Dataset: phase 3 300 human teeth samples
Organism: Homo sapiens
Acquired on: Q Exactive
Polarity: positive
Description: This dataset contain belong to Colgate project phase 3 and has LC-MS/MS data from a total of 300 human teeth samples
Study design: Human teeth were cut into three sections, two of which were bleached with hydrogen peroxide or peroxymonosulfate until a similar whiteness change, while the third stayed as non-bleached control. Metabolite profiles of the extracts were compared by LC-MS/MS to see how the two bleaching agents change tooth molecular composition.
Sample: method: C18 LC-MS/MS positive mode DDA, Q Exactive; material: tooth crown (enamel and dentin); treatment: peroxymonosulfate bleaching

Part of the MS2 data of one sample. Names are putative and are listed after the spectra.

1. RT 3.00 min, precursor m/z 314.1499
314.150, 100 precursor | 272.103, 51 C14H14N3O3+ loss of C3H6 | 271.096, 37 C14H13N3O3+• | 149.060, 27 C9H9O2+ loss of C8H11N3O | 169.086, 6 C9H13O3+ loss of C8H7N3 | 220.098, 6 C12H14NO3+ loss of C5H6N2 | 273.108, 4 | 123.081, 4 | 139.076, 3 C8H11O2+ loss of C9H9N3O | 111.044, 3 C6H7O2+
2. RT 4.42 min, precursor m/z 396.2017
291.159, 100 C17H23O4+ loss of C3H7NO3 | 193.087, 93 C11H13O3+ | 319.155, 62 C18H23O5+ loss of C2H7NO2 | 301.144, 30 C18H21O4+ loss of C2H9NO3 | 277.108, 23 C15H17O5+ loss of C5H13NO2 | 263.165, 10 C16H23O3+ loss of C4H7NO4 | 125.061, 10 C7H9O2+ | 259.098, 10 | 292.164, 9 | 337.166, 9 C18H25O6+ loss of C2H5NO
3. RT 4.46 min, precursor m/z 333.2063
125.060, 100 C7H9O2+ | 149.060, 24 C9H9O2+ loss of C11H20O2 | 167.107, 11 C10H15O2+ loss of C10H14O2 | 107.049, 7 C7H7O+ | 149.097, 6 C10H13O+ loss of C10H16O3 | 150.063, 5 | 126.063, 4 | 97.065, 3 | 137.096, 2 | 123.080, 2
4. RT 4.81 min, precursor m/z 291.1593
203.107, 100 C13H15O2+ loss of C4H8O2 | 97.065, 85 C6H9O+ loss of C11H14O3 | 166.099, 79 C10H14O2+• | 125.060, 79 C7H9O2+ loss of C10H14O2 | 169.086, 70 C9H13O3+ loss of C8H10O | 291.159, 53 precursor | 81.070, 34 C6H9+ | 127.076, 25 C7H11O2+ loss of C10H12O2 | 79.055, 23 C6H7+ | 213.091, 22 C14H13O2+ loss of C3H10O2
5. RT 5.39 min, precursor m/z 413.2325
263.128, 100 C15H19O4+ loss of C10H14O | 264.131, 30 | 395.223, 11 C25H31O4+ loss of H2O | 396.225, 6 | 177.091, 6 C11H13O2+ | 159.081, 3 | 245.118, 3 | 219.138, 2 | 265.134, 2

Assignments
1 (314.1499): Formula only (level 4): C17H19N3O3, [M+H]+.
2 (396.2017): C20H30NO7+; most likely C20H26O7 as [M+NH4]+. No structure assigned.
3 (333.2063): Ion formula C20H29O4+; adduct and structure open.
4 (291.1593): C17H23O4+; most likely C17H22O4 as [M+H]+. No structure assigned. Confidence 0.90.
5 (413.2325): Ion formula C25H33O5+; adduct and structure open. Confidence 0.94.
